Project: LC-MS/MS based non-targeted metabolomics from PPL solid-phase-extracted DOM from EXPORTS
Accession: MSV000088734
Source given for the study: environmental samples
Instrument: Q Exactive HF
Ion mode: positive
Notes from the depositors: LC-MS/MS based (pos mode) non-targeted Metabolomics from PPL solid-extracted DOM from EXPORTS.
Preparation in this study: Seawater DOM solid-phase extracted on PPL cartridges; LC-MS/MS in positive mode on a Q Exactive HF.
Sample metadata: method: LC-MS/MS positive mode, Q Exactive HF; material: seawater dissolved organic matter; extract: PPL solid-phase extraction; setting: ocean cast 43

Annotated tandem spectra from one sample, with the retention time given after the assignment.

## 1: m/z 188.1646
strong (>30%): 188.1644 [C10H22NO2+ precursor] 142.1591 [C9H20N+ (CH2O2 lost)] 86.0969 [C5H12N+ (C5H10O2 lost)]
medium (5-30%): 167.0551 132.1020 [C6H14NO2+ (C4H8 lost)] 100.1125 [C6H14N+ (C4H8O2 lost)] 57.0706 [C4H9+ (C6H13NO2 lost)]
weak (<5%): 160.0743 149.0449 128.0704 114.0551 84.0446 [C4H6NO+ (C6H16O lost)] 76.0398 [C2H6NO2+ (C8H16 lost)] 58.0657 [C3H8N+ (C7H14O2 lost)]
Annotation: C10H22NO2+; most likely C10H21NO2 as [M+H]+. No structure assigned. Observed at 155 s.
Candidates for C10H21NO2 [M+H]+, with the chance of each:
- 36% 2-(dibutylamino)acetic acid, CCCCN(CCCC)CC(=O)O
- 64% none of these

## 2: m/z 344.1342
strong (>30%): 89.0601 [C4H9O2+] 74.0970 [C4H12N+]
medium (5-30%): 326.1244 [C15H20NO7+ (H2O lost)] 309.0979 [C15H17O7+ (H2O + NH3 lost)] 266.1013 262.1096 248.0927 [C13H14NO4+ (C2H8O4 lost)] 238.1102 235.0988 201.0887 175.0757 [C11H11O2+ (C4H11NO6 lost)] 163.0747 133.0862 [C6H13O3+] 98.0608 [C5H8NO+]
Annotation: Ion formula probably C15H22NO8+. Observed at 140 s.

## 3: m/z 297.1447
strong (>30%): 297.1458 [C14H21N2O5+ precursor] 279.1338 233.1290 [C13H17N2O2+ (CH2O2 + H2O lost)] 190.1230 [C12H16NO+ (C2H5NO4 lost)] 188.1075 [C12H14NO+ (C2H7NO4 lost)] 110.0603 [C6H8NO+ (C8H13NO4 lost)]
medium (5-30%): 279.0963 251.0993 177.0911 [C11H13O2+ (C3H8N2O3 lost)] 163.0753 [C10H11O2+ (C4H10N2O3 lost)] 159.0807 [C11H11O+ (C3H10N2O4 lost)] 138.0913 [C8H12NO+ (C6H9NO4 lost)] 124.0757 [C7H10NO+ (C7H11NO4 lost)] 119.0856 [C9H11+ (C5H10N2O5 lost)]
Annotation: The ion is C14H21N2O5+. Observed at 123 s.

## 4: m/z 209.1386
strong (>30%): 89.0602 [C4H9O2+ (C5H12O3 lost)]
medium (5-30%): 191.1183 151.0968 [C6H15O4+ (C3H6O lost)] 135.0809 133.0864 [C6H13O3+ (C3H8O2 lost)] 121.0652 [C8H9O+ (CH12O4 lost)] 59.0498 [C3H7O+ (C6H14O4 lost)]
weak (<5%): 163.1237 163.0746 149.0960 149.0596 107.0858 107.0707 [C4H11O3+ (C5H10O2 lost)] 96.0449
Annotation: C9H21O5+; most likely C9H20O5 as [M+H]+. No structure assigned. Observed at 108 s.
Candidates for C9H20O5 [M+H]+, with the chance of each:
- 5% 2-[2-[2-(2-hydroxyethoxy)ethoxy]ethoxy]propan-1-ol, CC(CO)OCCOCCOCCO (in silico)
- 5% 1-[2-[2-(2-hydroxyethoxy)ethoxy]ethoxy]propan-1-ol, CCC(O)OCCOCCOCCO
- 3% 3-[2-[2-(2-hydroxyethoxy)ethoxy]ethoxy]propan-1-ol, OCCCOCCOCCOCCO (in silico)
- 87% none of these

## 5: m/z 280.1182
strong (>30%): 280.1198 [C14H18NO5+ precursor] 262.1082 [C14H16NO4+ (H2O lost)] 248.0908
medium (5-30%): 262.1799 262.1439 234.1137 [C13H16NO3+ (CH2O2 lost)] 234.0771 [C12H12NO4+ (C2H6O lost)] 220.7954 220.0977 [C12H14NO3+ (C2H4O2 lost)] 206.0826 [C11H12NO3+ (C3H6O2 lost)] 202.0872 [C12H12NO2+ (C2H6O3 lost)] 188.1078 [C12H14NO+ (C2H4O4 lost)] 174.0914 [C11H12NO+ (C3H6O4 lost)] 146.0607 [C9H8NO+ (C5H10O4 lost)]
Annotation: The ion is C14H18NO5+. Observed at 134 s.

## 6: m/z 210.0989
strong (>30%): 210.0981 [C8H12N5O2+ precursor]
medium (5-30%): 195.0752 [C7H9N5O2+•] 192.1015 165.1023 [C7H11N5+•]
weak (<5%): 193.0976 192.0639 164.1066 164.0698 154.0603 150.0898 136.0756 126.0660 [C5H8N3O+ (C3H4N2O lost)] 96.0810 [C6H10N+ (C2H2N4O2 lost)] 57.0453 [C2H5N2+ (C6H7N3O2 lost)]
Annotation: C8H12N5O2+; most likely C8H11N5O2 as [M+H]+. No structure assigned. Observed at 64 s.
Candidates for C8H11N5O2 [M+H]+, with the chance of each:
- 8% 8-hydroxy-6-imino-1,3,9-trimethylpurin-2-one, Cn1c(=N)c2nc(O)n(C)c2n(C)c1=O
- 6% 2-amino-6-methoxy-7,9-dimethylpurin-8-one, COc1nc(N)nc2c1n(C)c(=O)n2C
- 4% 8-Aminocaffeine, Cn1c(=O)c2c(nc(N)n2C)n(C)c1=O
- 3% Cn1c(=O)c2c(nc(O)n2C)n(C)c1=N (in silico)
- 79% none of these

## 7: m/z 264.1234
strong (>30%): 264.1237 [C14H18NO4+ precursor]
medium (5-30%): 246.1134 [C14H16NO3+ (H2O lost)] 218.1179 [C13H16NO2+ (CH2O2 lost)] 196.0971 [C10H14NO3+ (C4H4O lost)] 144.0660 [C6H10NO3+ (C8H8O lost)]
weak (<5%): 220.1344 [C13H18NO2+ (CO2 lost)] 218.0815 [C12H12NO3+ (C2H6O lost)] 204.1024 [C12H14NO2+ (C2H4O2 lost)] 200.1066 181.1463 128.0708 [C6H10NO2+ (C8H8O2 lost)] 111.0444 [C6H7O2+ (C8H11NO2 lost)] 85.0290 [C4H5O2+ (C10H13NO2 lost)] 83.0497 [C5H7O+ (C9H11NO3 lost)]
Annotation: The ion is C14H18NO4+. Observed at 67 s.

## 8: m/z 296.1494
strong (>30%): 296.1500 [C15H22NO5+ precursor] 250.1441 [C14H20NO3+ (CH2O2 lost)] 165.0911 [C10H13O2+ (C5H9NO3 lost)] 74.0971 [C4H12N+]
medium (5-30%): 278.1035 250.1083 [C13H16NO4+ (C2H6O lost)] 238.1066 208.1330 192.1022 [C11H14NO2+ (C4H8O3 lost)] 191.1068 [C12H15O2+ (C3H7NO3 lost)] 160.0756 [C10H10NO+ (C5H12O4 lost)] 149.0964 [C10H13O+ (C5H9NO4 lost)] 132.0809 [C9H10N+ (C6H12O5 lost)] 74.0243 [C2H4NO2+]
Annotation: C15H22NO5+; most likely C15H21NO5 as [M+H]+. No structure assigned. Observed at 145 s.

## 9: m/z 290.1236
strong (>30%): 138.0551 [C7H8NO2+ (C5H12O5 lost)]
medium (5-30%): 186.0758 [C8H12NO4+ (C4H8O3 lost)] 168.0658 [C8H10NO3+ (C4H10O4 lost)] 144.0657 [C6H10NO3+ (C6H10O4 lost)] 126.0552 [C6H8NO2+ (C6H12O5 lost)] 98.0606 [C5H8NO+ (C7H12O6 lost)] 96.0449 [C5H6NO+ (C7H14O6 lost)] 84.0448 [C4H6NO+]
weak (<5%): 272.1643 127.0390 109.0286 97.0289 81.0339 74.0970
Annotation: The ion is C12H20NO7+. Class: Organooxygen compounds. Observed at 116 s.

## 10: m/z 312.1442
strong (>30%): 205.1225 [C13H17O2+ (C2H5NO4 lost)] 74.0970 [C4H12N+]
medium (5-30%): 312.1466 [C15H22NO6+ precursor] 294.1349 [C15H20NO5+ (H2O lost)] 294.0967 276.0878 266.1030 [C13H16NO5+ (C2H6O lost)] 252.1228 248.0923 [C13H14NO4+ (C2H8O2 lost)] 234.1128 [C13H16NO3+ (C2H6O3 lost)] 234.0749 220.0972 [C12H14NO3+ (C3H8O3 lost)] 206.0815 [C11H12NO3+ (C4H10O3 lost)] 192.1026 [C11H14NO2+ (C4H8O4 lost)]
Annotation: The ion is C15H22NO6+. Observed at 148 s.
Candidates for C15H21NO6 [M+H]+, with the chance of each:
- 9% Domoic acid, CC(=CC=CC(C)C(=O)O)C1CNC(C(=O)O)C1CC(=O)O
- 6% CC(C)CC(NC(Cc1ccc(O)c(O)c1)C(=O)O)C(=O)O
- 3% O=C(O)CC(C(=O)O)N(C(=O)C1CCCCC1)C(=O)C1CC1 (in silico)
- 82% none of these

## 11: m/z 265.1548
strong (>30%): 265.1555 [C14H21N2O3+ precursor] 247.1441 [C14H19N2O2+ (H2O lost)] 247.1085
medium (5-30%): 233.1281 233.0928 229.0985 223.8791 220.0970 [C12H14NO3+ (C2H7N lost)] 219.1494 [C13H19N2O+ (CH2O2 lost)] 219.1125 177.0914 [C11H13O2+ (C3H8N2O lost)] 159.0802 [C11H11O+ (C3H10N2O2 lost)] 119.0859 [C9H11+ (C5H10N2O3 lost)] 105.0700 [C8H9+ (C6H12N2O3 lost)]
Annotation: The ion is C14H21N2O3+. Observed at 119 s.

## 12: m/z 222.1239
strong (>30%): 222.1234 [C11H16N3O2+ precursor] 180.1020 [C10H14NO2+ (CH2N2 lost)]
medium (5-30%): 207.1001 [C10H13N3O2+•] 206.0932 [C10H12N3O2+ (CH4 lost)] 205.0977 [C11H13N2O2+ (NH3 lost)] 204.1018 190.0877 178.0855 176.1066 165.0787 [C9H11NO2+•] 162.0908 149.0837 [C9H11NO+•]
weak (<5%): 194.0823 176.0712 [C10H10NO2+ (CH6N2 lost)]
Annotation: C11H16N3O2+; most likely C11H15N3O2 as [M+H]+. No structure assigned. Observed at 123 s.
Candidates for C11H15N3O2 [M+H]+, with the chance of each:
- 43% 7,8-dimethoxy-4,5-dihydro-1H-1,3-benzodiazepin-2-amine, COc1cc2c(cc1OC)NC(N)=NCC2
- 12% 5-(3,4-dimethoxyphenyl)-4,5-dihydro-1H-imidazol-2-amine, COc1ccc(C2CN=C(N)N2)cc1OC
- 3% 6,7-dimethoxy-N-methyl-3,4-dihydro-1H-quinazolin-2-imine, CN=C1NCc2cc(OC)c(OC)cc2N1
- 42% none of these

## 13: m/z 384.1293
strong (>30%): 74.0971 [C4H12N+]
medium (5-30%): 366.1180 348.1091 [C17H18NO7+ (2 H2O lost)] 338.1251 [C16H20NO7+ (CH2O2 lost)] 320.1135 [C16H18NO6+ (CH2O2 + H2O lost)] 306.0980 [C15H16NO6+ (C2H6O3 lost)] 303.1238 302.1056 288.0858 252.0890 244.0972 [C14H14NO3+ (C3H8O6 lost)] 219.8415 98.0604 [C5H8NO+] 57.0706 [C4H9+]
Annotation: Ion formula probably C17H22NO9+. Observed at 124 s.

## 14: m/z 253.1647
strong (>30%): 89.0603 [C4H9O2+ (C7H16O4 lost)]
medium (5-30%): 235.1077 221.0921 208.0965 193.0993 179.0694 161.0961 161.0601 147.0803 133.0860 [C6H13O3+ (C5H12O3 lost)] 133.0643 [C9H9O+ (C2H16O5 lost)] 119.0856 [C9H11+ (C2H14O6 lost)] 105.0702 [C8H9+ (C3H16O6 lost)] 59.0499 [C3H7O+ (C8H18O5 lost)]
Annotation: C11H25O6+; most likely C11H24O6 as [M+H]+. No structure assigned. Observed at 137 s.
Candidates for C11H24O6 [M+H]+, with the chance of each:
- 7% CC(CO)OCCOCCOCCOCCO (in silico)
- 3% OCCCOCCOCCOCCOCCO (in silico)
- 90% none of these

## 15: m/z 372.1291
strong (>30%): 101.0602 [C5H9O2+] 74.0971 [C4H12N+]
medium (5-30%): 354.1174 337.0903 336.1109 308.1150 [C15H18NO6+ (CH2O2 + H2O lost)] 276.0872 [C14H14NO5+ (C2H8O4 lost)] 163.0757 [C10H11O2+] 149.0599 [C9H9O2+] 109.0651 [C7H9O+] 89.0604 [C4H9O2+] 83.0498 [C5H7O+] 59.0498 [C3H7O+] 57.0706 [C4H9+]
Annotation: Ion formula probably C16H22NO9+. Observed at 138 s.

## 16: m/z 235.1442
strong (>30%): 235.1451 [C13H19N2O2+ precursor] 203.1180 [C12H15N2O+ (CH4O lost)]
medium (5-30%): 188.0948 175.1236 [C11H15N2+ (C2H4O2 lost)]
weak (<5%): 189.0895 175.0748 161.0960 [C11H13O+ (C2H6N2O lost)] 161.0599 147.0804 [C10H11O+ (C3H8N2O lost)] 146.0841 145.1012 133.1014 119.0856 105.0703
Annotation: The ion is C13H19N2O2+. Observed at 137 s.

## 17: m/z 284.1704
strong (>30%): 117.0549 [C5H9O3+ (C6H17NO4 lost)] 59.0499 [C3H7O+]
medium (5-30%): 269.9778 266.1025 266.0658 248.0913 248.0550 238.1074 224.1645 220.0966 206.0806 162.0911 133.0861 [C6H13O3+ (C5H13NO4 lost)] 89.0603 [C4H9O2+ (C7H17NO5 lost)]
Annotation: C11H26NO7+; most likely C11H22O7 as [M+NH4]+. No structure assigned. Observed at 155 s.
Candidates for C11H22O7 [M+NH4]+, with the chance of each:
- 19% COC(=O)COCCOCCOCCOCCO
- 81% none of these

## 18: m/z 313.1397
strong (>30%): 313.1404 [C14H21N2O6+ precursor]
medium (5-30%): 303.3215 295.1302 [C14H19N2O5+ (H2O lost)] 295.0927 281.1128 277.0825 267.1357 [C13H19N2O4+ (CH2O2 lost)] 267.0964 253.1179 152.0708 [C8H10NO2+ (C6H11NO4 lost)] 138.0569 111.0442 [C6H7O2+] 74.0973 [C4H12N+] 70.0659 [C4H8N+]
Annotation: The ion is C14H21N2O6+. Another ion of the same compound would help confirm this. Observed at 67 s.

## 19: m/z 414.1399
strong (>30%): 74.0971
medium (5-30%): 378.1208 [C18H20NO8+ (2 H2O lost)] 287.0930 [C16H15O5+ (C2H9NO5 lost)] 262.1089 [C14H16NO4+ (C4H8O6 lost)] 222.0765 [C11H12NO4+ (C7H12O6 lost)] 109.0649 [C7H9O+] 84.0812 83.0495 [C5H7O+] 57.0706 [C4H9+]
Annotation: Formula only (level 4): ion C18H24NO10+; adduct uncertain. Observed at 113 s.

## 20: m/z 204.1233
strong (>30%): 126.0916 [C7H12NO+ (C2H6O3 lost)] 58.0659 [C3H8N+ (C6H10O4 lost)]
medium (5-30%): 204.1223 [C9H18NO4+ precursor] 154.0864 [C8H12NO2+ (CH6O2 lost)] 129.0915 [C7H13O2+ (C2H5NO2 lost)] 104.0711 [C4H10NO2+ (C5H8O2 lost)] 88.0764 [C4H10NO+ (C5H8O3 lost)] 70.0658 [C4H8N+ (C5H10O4 lost)]
weak (<5%): 158.1179 [C8H16NO2+ (CH2O2 lost)] 115.0758 112.0761 [C6H10NO+ (C3H8O3 lost)] 111.0683 98.0607 97.0655 [C6H9O+ (C3H9NO3 lost)]
Annotation: The ion is C9H18NO4+. Class: Carboxylic acids and derivatives. Observed at 103 s.

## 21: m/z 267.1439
strong (>30%): 117.0549 [C5H9O3+ (C6H14O4 lost)] 59.0498 [C3H7O+]
medium (5-30%): 133.0863 [C6H13O3+ (C5H10O4 lost)] 89.0602 [C4H9O2+ (C7H14O5 lost)]
weak (<5%): 249.1245 222.1129 87.0444 [C4H7O2+ (C7H16O5 lost)]
Annotation: C11H23O7+; most likely C11H22O7 as [M+H]+. No structure assigned. Observed at 154 s.
Candidates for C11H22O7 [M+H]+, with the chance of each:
- 22% COC(=O)COCCOCCOCCOCCO
- 78% none of these

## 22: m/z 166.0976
strong (>30%): 166.0978 [C8H12N3O+ precursor] 125.0713 [C6H9N2O+ (C2H3N lost)]
weak (<5%): 137.8564 116.9071 97.0762 [C5H9N2+ (C3H3NO lost)] 83.1031
Annotation: The ion is C8H12N3O+. Observed at 7 s.

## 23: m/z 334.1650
strong (>30%): 334.1646 [C18H24NO5+ precursor]
medium (5-30%): 316.1558 [C18H22NO4+ (H2O lost)] 219.8204 74.0970 [C4H12N+]
weak (<5%): 316.1924 316.1210 288.1299 288.0899 274.1116 188.1080 [C12H14NO+ (C6H10O4 lost)] 124.1122 [C8H14N+] 121.0645 [C8H9O+] 110.0604 [C6H8NO+] 93.0706 [C7H9+]
Annotation: The ion is C18H24NO5+. Observed at 126 s.

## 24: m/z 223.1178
strong (>30%): 117.0549 [C5H9O3+ (C4H10O3 lost)] 59.0499 [C3H7O+ (C6H12O5 lost)]
medium (5-30%): 89.0603 [C4H9O2+ (C5H10O4 lost)] 87.0446 [C4H7O2+ (C5H12O4 lost)]
weak (<5%): 163.0967 135.0807 103.0396
Annotation: C9H19O6+; most likely C9H18O6 as [M+H]+. No structure assigned. Class: Carboxylic acids and derivatives. Observed at 126 s.
Candidates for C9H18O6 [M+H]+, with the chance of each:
- 22% methyl 2-[2-[2-(2-hydroxyethoxy)ethoxy]ethoxy]acetate, COC(=O)COCCOCCOCCO
- 12% 2-[2-(2-hydroxyethoxy)ethoxy]ethyl 2-methoxyacetate, COCC(=O)OCCOCCOCCO
- 66% none of these

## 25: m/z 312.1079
strong (>30%): 312.1037 294.0935 276.0876 [C14H14NO5+ (2 H2O lost)] 266.1013 248.0920 [C13H14NO4+ (CH2O2 + H2O lost)] 74.0971 [C4H12N+]
medium (5-30%): 294.1708 294.1336 266.1382 252.0869 [C12H14NO5+ (C2H4O2 lost)] 220.0971 [C12H14NO3+ (C2H4O4 lost)] 206.0809 192.1015 190.0863 [C11H12NO2+ (C3H6O5 lost)]
Annotation: The ion is C14H18NO7+. Observed at 122 s.

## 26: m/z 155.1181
strong (>30%): 155.1179 [C8H15N2O+ precursor] 58.0659 [C3H8N+ (C5H7NO lost)]
medium (5-30%): 137.0707 127.1233 [C7H15N2+ (CO lost)] 70.0658 [C4H8N+ (C4H7NO lost)]
weak (<5%): 150.0069 130.9821 116.9664 109.0649 95.0494 81.0704 72.9376 67.0548
Annotation: The ion is C8H15N2O+. Observed at 50 s.

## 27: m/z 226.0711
strong (>30%): 226.0708 [C10H12NO5+ precursor] 194.0449 [C9H8NO4+ (CH4O lost)]
medium (5-30%): 208.0607 [C10H10NO4+ (H2O lost)] 176.0345 [C9H6NO3+ (CH6O2 lost)] 120.0447 [C7H6NO+ (C3H6O4 lost)]
weak (<5%): 208.0963 194.0779 180.1013 180.0656 166.0864 166.0500 152.0697 148.0406 124.0757
Annotation: C10H12NO5+; most likely C10H11NO5 as [M+H]+. No structure assigned. Observed at 137 s.

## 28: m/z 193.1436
strong (>30%): 59.0499 [C3H7O+ (C6H14O3 lost)]
medium (5-30%): 175.0749 165.0906 151.0750 148.0755 147.0805 147.0446 137.0595 133.1015 133.0648 119.0858 105.0702 [C8H9+ (CH12O4 lost)] 93.0702 [C7H9+ (C2H12O4 lost)] 91.0546 [C7H7+ (C2H14O4 lost)]
Annotation: C9H21O4+; most likely C9H20O4 as [M+H]+. No structure assigned. Observed at 157 s.
Candidates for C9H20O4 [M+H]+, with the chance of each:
- 33% 2-[2-(2-hydroxypropoxy)propoxy]propan-1-ol, CC(O)COC(C)COC(C)CO
- 7% 3-[3-(3-hydroxypropoxy)propoxy]propan-1-ol, OCCCOCCCOCCCO
- 60% none of these
